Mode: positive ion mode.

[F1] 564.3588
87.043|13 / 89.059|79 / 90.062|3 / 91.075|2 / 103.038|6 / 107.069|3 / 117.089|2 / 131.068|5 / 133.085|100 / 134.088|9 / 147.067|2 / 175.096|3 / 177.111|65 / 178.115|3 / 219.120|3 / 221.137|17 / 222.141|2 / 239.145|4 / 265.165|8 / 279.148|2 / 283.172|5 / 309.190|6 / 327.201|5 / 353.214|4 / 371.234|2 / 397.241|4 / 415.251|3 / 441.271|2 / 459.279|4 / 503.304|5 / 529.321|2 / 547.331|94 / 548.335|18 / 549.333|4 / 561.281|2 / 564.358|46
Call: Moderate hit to dodecaethylene glycol, C(COCCOCCOCCOCCOCCOCCOCCO)OCCOCCOCCOCCO; C24H50O13 as [M+NH4]+. The formula is firmer than the structure. Class: Organic oxygen compounds > Organooxygen compounds. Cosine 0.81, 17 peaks. RT 159 s.
Assigned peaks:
- m/z 564.358 precursor
- m/z 547.331 C24H51O13+ (NH3 lost)
- m/z 503.304 C22H47O12+ (C2H7NO lost)
- m/z 309.190 C14H29O7+
- m/z 221.137 C10H21O5+
- m/z 177.111 C8H17O4+
- m/z 175.096 C8H15O4+
- m/z 133.085 C6H13O3+
- m/z 91.075 C4H11O2+
- m/z 89.059 C4H9O2+
- m/z 87.043 C4H7O2+

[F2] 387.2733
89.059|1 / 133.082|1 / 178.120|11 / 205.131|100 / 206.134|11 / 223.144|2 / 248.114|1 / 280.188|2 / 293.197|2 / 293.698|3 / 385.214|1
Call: The ion is C20H36N4NaO2+. Confidence 0.98. RT 170 s.
Assigned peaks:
- m/z 205.131 C10H18N2NaO+ (C10H18N2O lost)

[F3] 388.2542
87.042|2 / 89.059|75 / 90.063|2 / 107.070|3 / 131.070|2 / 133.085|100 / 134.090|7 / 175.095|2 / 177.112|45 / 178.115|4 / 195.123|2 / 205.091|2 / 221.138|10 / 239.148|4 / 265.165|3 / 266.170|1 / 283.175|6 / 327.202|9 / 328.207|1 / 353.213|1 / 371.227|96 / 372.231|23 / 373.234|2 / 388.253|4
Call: C16H34O9, seen as [M+NH4]+; assigned to Octaethylene glycol, OCCOCCOCCOCCOCCOCCOCCOCCO. Likely class: Organooxygen compounds. Confidence 0.91. RT 147 s.
Candidates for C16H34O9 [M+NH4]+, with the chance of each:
- Octaethylene glycol, OCCOCCOCCOCCOCCOCCOCCOCCO, p=0.91
- other, p=0.09
Assigned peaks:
- m/z 388.253 precursor
- m/z 371.227 C16H35O9+ (NH3 lost)
- m/z 177.112 C8H17O4+ from *CCOCCOCCOCCO
- m/z 133.085 C6H13O3+ from *CCOCCOCCO
- m/z 89.059 C4H9O2+ from *CCOCCO

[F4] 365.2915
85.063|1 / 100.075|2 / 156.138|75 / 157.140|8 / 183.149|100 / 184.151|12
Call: The ion is C20H37N4O2+. Confidence 0.97. RT 169 s.
Assigned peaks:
- m/z 183.149 C10H19N2O+ (C10H18N2O lost)
- m/z 156.138 C9H18NO+

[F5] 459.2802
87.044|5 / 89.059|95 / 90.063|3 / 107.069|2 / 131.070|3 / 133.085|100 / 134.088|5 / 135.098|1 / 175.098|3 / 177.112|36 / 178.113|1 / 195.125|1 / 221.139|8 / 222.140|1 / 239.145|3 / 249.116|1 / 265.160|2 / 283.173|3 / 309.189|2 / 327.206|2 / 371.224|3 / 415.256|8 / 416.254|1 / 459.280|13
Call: Neutral formula C20H42O11 ([M+H]+); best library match decaethylene glycol, SMILES OCCOCCOCCOCCOCCOCCOCCOCCOCCOCCO. Class: Organic oxygen compounds / Organooxygen compounds. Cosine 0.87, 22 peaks. RT 151 s.
Assigned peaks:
- m/z 459.280 precursor
- m/z 371.224 C16H35O9+ from *OCCOCCOCCOCCOCCOCCOCCOCCO
- m/z 309.189 C14H29O7+ from *CCOCCOCCOCCOCCOCCOCCO
- m/z 283.173 C12H27O7+ from *OCCOCCOCCOCCOCCOCCO
- m/z 177.112 C8H17O4+ from *CCOCCOCCOCCO
- m/z 133.085 C6H13O3+ from *CCOCCOCCO
- m/z 131.070 C6H11O3+
- m/z 89.059 C4H9O2+ from *CCOCCO
- m/z 87.044 C4H7O2+

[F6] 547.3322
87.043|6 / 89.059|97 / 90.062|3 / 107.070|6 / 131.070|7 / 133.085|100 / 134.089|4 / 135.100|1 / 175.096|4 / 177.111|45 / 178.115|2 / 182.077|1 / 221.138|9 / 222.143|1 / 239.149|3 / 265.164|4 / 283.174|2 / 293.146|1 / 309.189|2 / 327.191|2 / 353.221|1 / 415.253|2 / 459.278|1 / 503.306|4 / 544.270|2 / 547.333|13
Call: The ion is C24H51O13+. Likely class: Organooxygen compounds. Confidence 0.99. RT 155 s.
Assigned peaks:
- m/z 547.333 precursor
- m/z 503.306 C22H47O12+ (C2H4O lost)
- m/z 177.111 C8H17O4+
- m/z 175.096 C8H15O4+
- m/z 133.085 C6H13O3+
- m/z 131.070 C6H11O3+
- m/z 107.070 C4H11O3+
- m/z 89.059 C4H9O2+
- m/z 87.043 C4H7O2+

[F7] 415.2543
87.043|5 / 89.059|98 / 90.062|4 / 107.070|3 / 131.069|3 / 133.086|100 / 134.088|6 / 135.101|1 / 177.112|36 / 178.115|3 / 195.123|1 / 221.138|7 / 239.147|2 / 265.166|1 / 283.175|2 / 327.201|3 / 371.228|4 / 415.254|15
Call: Nonaethylene glycol, C18H38O10, [M+H]+, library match (level 2). SMILES OCCOCCOCCOCCOCCOCCOCCOCCOCCO. Compound class: Organic oxygen compounds > Organooxygen compounds. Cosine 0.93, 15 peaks. RT 150 s.
Assigned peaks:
- m/z 415.254 precursor
- m/z 327.201 C14H31O8+ from *OCCOCCOCCOCCOCCOCCOCCO
- m/z 177.112 C8H17O4+ from *CCOCCOCCOCCO
- m/z 133.086 C6H13O3+ from *CCOCCOCCO
- m/z 131.069 C6H11O3+
- m/z 107.070 C4H11O3+ from *OCCOCCO
- m/z 89.059 C4H9O2+ from *CCOCCO
- m/z 87.043 C4H7O2+

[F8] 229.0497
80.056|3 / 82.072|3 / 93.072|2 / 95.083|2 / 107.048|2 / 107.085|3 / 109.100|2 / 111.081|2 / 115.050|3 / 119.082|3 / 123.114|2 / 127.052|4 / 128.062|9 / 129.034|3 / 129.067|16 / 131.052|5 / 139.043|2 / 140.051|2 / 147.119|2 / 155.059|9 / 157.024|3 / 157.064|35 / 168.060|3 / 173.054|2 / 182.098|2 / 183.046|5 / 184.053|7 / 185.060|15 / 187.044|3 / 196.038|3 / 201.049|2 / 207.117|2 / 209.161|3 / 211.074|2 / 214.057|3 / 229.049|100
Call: The ion is C13H9O4+. Confidence 0.99. RT 175 s.
Candidates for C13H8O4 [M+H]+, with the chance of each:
- Urolithin, O=c1oc2cc(O)ccc2c2ccc(O)cc12, p=0.46
- 4-methylpyrano[2,3-f]chromene-2,10-dione, Cc1cc(=O)oc2c1ccc1occc(=O)c12, p=0.11
- other, p=0.43
Assigned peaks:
- m/z 229.049 precursor
- m/z 185.060 C12H9O2+ (CO2 lost)
- m/z 157.064 C11H9O+ (C2O3 lost)
- m/z 128.062 C10H8+•

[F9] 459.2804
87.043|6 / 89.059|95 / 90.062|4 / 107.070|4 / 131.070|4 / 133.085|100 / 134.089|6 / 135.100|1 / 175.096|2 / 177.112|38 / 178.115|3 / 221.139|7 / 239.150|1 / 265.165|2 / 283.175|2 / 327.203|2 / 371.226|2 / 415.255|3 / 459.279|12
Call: Formula C20H42O11, ion [M+H]+. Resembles decaethylene glycol (OCCOCCOCCOCCOCCOCCOCCOCCOCCOCCO) but not peak for peak; possibly an isomer. Compound class: Organooxygen compounds. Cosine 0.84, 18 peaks. RT 152 s.
Assigned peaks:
- m/z 459.279 precursor
- m/z 371.226 C16H35O9+ (C4H8O2 lost)
- m/z 283.175 C12H27O7+ (C8H16O4 lost)
- m/z 177.112 C8H17O4+
- m/z 175.096 C8H15O4+
- m/z 135.100 C6H15O3+
- m/z 133.085 C6H13O3+
- m/z 131.070 C6H11O3+
- m/z 107.070 C4H11O3+
- m/z 89.059 C4H9O2+
- m/z 87.043 C4H7O2+

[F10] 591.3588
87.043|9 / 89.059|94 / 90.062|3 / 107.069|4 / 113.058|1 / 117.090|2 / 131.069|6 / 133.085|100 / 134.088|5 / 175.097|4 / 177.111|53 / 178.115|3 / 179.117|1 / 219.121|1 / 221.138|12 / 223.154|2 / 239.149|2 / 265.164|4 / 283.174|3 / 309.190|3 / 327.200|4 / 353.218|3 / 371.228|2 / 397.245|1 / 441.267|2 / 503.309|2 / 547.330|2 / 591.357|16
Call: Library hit: HO-PEG13-OH; C26H54O14; [M+H]+; OCCOCCOCCOCCOCCOCCOCCOCCOCCOCCOCCOCCOCCO. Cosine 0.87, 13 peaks. RT 160 s.
Assigned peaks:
- m/z 591.357 precursor
- m/z 265.164 C12H25O6+ from *CCOCCOCCOCCOCCOCCO
- m/z 223.154 C10H23O5+ from *CCOCCOCCOCCOCCO
- m/z 177.111 C8H17O4+ from *CCOCCOCCOCCO
- m/z 133.085 C6H13O3+ from *CCOCCOCCO
- m/z 131.069 C6H11O3+
- m/z 117.090 C6H13O2+
- m/z 89.059 C4H9O2+ from *CCOCCO
- m/z 87.043 C4H7O2+

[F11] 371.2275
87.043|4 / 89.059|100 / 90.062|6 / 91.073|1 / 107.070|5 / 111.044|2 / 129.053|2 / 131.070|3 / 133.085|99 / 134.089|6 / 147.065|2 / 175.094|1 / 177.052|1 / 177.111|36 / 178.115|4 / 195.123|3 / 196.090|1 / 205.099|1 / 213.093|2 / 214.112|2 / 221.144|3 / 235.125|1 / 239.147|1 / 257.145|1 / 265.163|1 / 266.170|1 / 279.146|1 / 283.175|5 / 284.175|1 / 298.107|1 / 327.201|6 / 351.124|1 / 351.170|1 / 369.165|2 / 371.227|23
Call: C16H34O9, seen as [M+H]+; assigned to Octaethylene glycol, OCCOCCOCCOCCOCCOCCOCCOCCO. Likely class: Organooxygen compounds. Confidence 0.91. RT 146 s.
Candidates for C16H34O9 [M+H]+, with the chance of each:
- Octaethylene glycol, OCCOCCOCCOCCOCCOCCOCCOCCO, p=0.91
- other, p=0.09
Assigned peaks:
- m/z 371.227 precursor
- m/z 327.201 C14H31O8+ (C2H4O lost)
- m/z 177.111 C8H17O4+ from *CCOCCOCCOCCO
- m/z 133.085 C6H13O3+ from *CCOCCOCCO
- m/z 107.070 C4H11O3+ from *OCCOCCO
- m/z 89.059 C4H9O2+ from *CCOCCO

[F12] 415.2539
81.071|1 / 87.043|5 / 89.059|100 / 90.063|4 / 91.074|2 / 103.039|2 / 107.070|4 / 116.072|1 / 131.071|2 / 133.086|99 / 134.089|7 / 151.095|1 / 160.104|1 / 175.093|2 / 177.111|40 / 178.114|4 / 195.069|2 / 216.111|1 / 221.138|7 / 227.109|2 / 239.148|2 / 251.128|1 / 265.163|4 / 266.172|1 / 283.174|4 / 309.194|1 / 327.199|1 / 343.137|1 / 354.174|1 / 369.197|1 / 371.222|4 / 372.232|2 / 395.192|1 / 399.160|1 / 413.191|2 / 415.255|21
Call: Neutral formula C18H38O10 ([M+H]+); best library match Nonaethylene glycol, SMILES O(CCOCCOCCOCCO)CCOCCOCCOCCOCCO. Class: Organic oxygen compounds > Organooxygen compounds. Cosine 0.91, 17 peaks. RT 148 s.
Assigned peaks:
- m/z 415.255 precursor
- m/z 327.199 C14H31O8+ from *OCCOCCOCCOCCOCCOCCOCCO
- m/z 283.174 C12H27O7+ from *OCCOCCOCCOCCOCCOCCO
- m/z 265.163 C12H25O6+ from *CCOCCOCCOCCOCCOCCO
- m/z 239.148 C10H23O6+ from *OCCOCCOCCOCCOCCO
- m/z 221.138 C10H21O5+ from *CCOCCOCCOCCOCCO
- m/z 177.111 C8H17O4+ from *CCOCCOCCOCCO
- m/z 133.086 C6H13O3+ from *CCOCCOCCO
- m/z 107.070 C4H11O3+ from *OCCOCCO
- m/z 89.059 C4H9O2+ from *CCOCCO

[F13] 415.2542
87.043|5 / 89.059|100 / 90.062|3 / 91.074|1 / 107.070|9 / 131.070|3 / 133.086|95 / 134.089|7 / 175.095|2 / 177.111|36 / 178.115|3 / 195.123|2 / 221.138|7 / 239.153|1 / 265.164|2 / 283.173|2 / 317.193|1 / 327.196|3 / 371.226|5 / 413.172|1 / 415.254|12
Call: Neutral formula C18H38O10 ([M+H]+); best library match Nonaethylene glycol, SMILES OCCOCCOCCOCCOCCOCCOCCOCCOCCO. Compound class: Organooxygen compounds. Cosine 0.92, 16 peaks. RT 149 s.
Assigned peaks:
- m/z 415.254 precursor
- m/z 371.226 C16H35O9+ (C2H4O lost)
- m/z 283.173 C12H27O7+ from *OCCOCCOCCOCCOCCOCCO
- m/z 265.164 C12H25O6+ from *CCOCCOCCOCCOCCOCCO
- m/z 221.138 C10H21O5+ from *CCOCCOCCOCCOCCO
- m/z 177.111 C8H17O4+ from *CCOCCOCCOCCO
- m/z 175.095 C8H15O4+
- m/z 133.086 C6H13O3+ from *CCOCCOCCO
- m/z 131.070 C6H11O3+
- m/z 107.070 C4H11O3+ from *OCCOCCO
- m/z 89.059 C4H9O2+ from *CCOCCO
- m/z 87.043 C4H7O2+

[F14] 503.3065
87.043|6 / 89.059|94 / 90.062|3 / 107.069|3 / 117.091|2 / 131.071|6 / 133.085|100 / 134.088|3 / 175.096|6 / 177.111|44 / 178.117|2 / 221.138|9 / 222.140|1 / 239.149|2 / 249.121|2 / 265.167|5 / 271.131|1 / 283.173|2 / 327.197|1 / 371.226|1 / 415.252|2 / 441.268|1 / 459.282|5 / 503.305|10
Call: undecaethylene glycol, C22H46O12, [M+H]+, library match (level 2). SMILES OCCOCCOCCOCCOCCOCCOCCOCCOCCOCCOCCO. Compound class: Organic oxygen compounds / Organooxygen compounds. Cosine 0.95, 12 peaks. RT 153 s.
Assigned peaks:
- m/z 503.305 precursor
- m/z 283.173 C12H27O7+ from *OCCOCCOCCOCCOCCOCCO
- m/z 221.138 C10H21O5+ from *CCOCCOCCOCCOCCO
- m/z 177.111 C8H17O4+ from *CCOCCOCCOCCO
- m/z 175.096 C8H15O4+
- m/z 133.085 C6H13O3+ from *CCOCCOCCO
- m/z 117.091 C6H13O2+
- m/z 107.069 C4H11O3+ from *OCCOCCO
- m/z 89.059 C4H9O2+ from *CCOCCO
- m/z 87.043 C4H7O2+

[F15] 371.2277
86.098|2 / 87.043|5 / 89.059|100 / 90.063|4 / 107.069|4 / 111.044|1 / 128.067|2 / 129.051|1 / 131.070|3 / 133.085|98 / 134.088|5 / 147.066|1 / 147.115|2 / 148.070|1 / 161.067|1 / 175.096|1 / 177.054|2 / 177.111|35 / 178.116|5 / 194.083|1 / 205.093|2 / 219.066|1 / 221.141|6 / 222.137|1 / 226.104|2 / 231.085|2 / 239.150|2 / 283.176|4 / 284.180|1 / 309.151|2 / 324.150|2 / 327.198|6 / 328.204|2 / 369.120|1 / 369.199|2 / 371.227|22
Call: C16H34O9, seen as [M+H]+; assigned to Octaethylene glycol, OCCOCCOCCOCCOCCOCCOCCOCCO. Likely class: Organooxygen compounds. Confidence 0.90. RT 146 s.
Candidates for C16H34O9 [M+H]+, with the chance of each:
- Octaethylene glycol, OCCOCCOCCOCCOCCOCCOCCOCCO, p=0.90
- other, p=0.10
Assigned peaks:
- m/z 371.227 precursor
- m/z 177.111 C8H17O4+ from *CCOCCOCCOCCO
- m/z 133.085 C6H13O3+ from *CCOCCOCCO
- m/z 89.059 C4H9O2+ from *CCOCCO

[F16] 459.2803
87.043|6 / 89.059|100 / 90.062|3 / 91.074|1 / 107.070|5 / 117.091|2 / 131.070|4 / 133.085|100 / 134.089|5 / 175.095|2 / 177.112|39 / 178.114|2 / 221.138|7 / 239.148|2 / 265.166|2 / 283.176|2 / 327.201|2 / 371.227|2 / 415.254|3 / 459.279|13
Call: [M+H]+ of C20H42O11. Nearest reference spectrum decaethylene glycol, OCCOCCOCCOCCOCCOCCOCCOCCOCCOCCO; the fit is partial, so an isomer is as likely. Compound class: Organic oxygen compounds > Organooxygen compounds. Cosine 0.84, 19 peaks. RT 153 s.
Assigned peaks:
- m/z 459.279 precursor
- m/z 371.227 C16H35O9+ (C4H8O2 lost)
- m/z 327.201 C14H31O8+ (C6H12O3 lost)
- m/z 239.148 C10H23O6+
- m/z 221.138 C10H21O5+
- m/z 177.112 C8H17O4+
- m/z 175.095 C8H15O4+
- m/z 133.085 C6H13O3+
- m/z 131.070 C6H11O3+
- m/z 117.091 C6H13O2+
- m/z 107.070 C4H11O3+
- m/z 89.059 C4H9O2+
- m/z 87.043 C4H7O2+

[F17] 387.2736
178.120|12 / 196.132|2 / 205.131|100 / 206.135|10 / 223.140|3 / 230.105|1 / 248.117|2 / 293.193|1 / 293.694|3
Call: The ion is C20H36N4NaO2+. Confidence 0.98. RT 169 s.
Assigned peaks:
- m/z 205.131 C10H18N2NaO+ (C10H18N2O lost)
- m/z 178.120 C9H17NNaO+

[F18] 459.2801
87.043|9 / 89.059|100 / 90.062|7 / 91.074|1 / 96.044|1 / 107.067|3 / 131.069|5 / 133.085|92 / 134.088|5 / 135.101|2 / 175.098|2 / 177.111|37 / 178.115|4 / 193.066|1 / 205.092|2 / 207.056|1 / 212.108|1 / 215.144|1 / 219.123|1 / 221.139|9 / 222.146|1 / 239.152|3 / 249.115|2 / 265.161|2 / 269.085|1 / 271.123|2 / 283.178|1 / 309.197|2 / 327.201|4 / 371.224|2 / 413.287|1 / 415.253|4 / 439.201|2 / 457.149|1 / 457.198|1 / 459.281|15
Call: Level 3: C20H42O11 | [M+H]+ | decaethylene glycol or isomer | O(CCOCCOCCOCCO)CCOCCOCCOCCOCCOCCO. Belongs to Organic oxygen compounds > Organooxygen compounds. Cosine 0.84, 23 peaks. RT 148 s.
Assigned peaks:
- m/z 459.281 precursor
- m/z 415.253 C18H39O10+ (C2H4O lost)
- m/z 371.224 C16H35O9+ (C4H8O2 lost)
- m/z 327.201 C14H31O8+ (C6H12O3 lost)
- m/z 219.123 C10H19O5+
- m/z 177.111 C8H17O4+
- m/z 135.101 C6H15O3+
- m/z 133.085 C6H13O3+
- m/z 89.059 C4H9O2+
- m/z 87.043 C4H7O2+

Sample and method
Organism: Homo sapiens
Instrument: maXis
Sample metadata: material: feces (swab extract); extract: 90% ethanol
Dataset: AMG 500 09202016
Keywords: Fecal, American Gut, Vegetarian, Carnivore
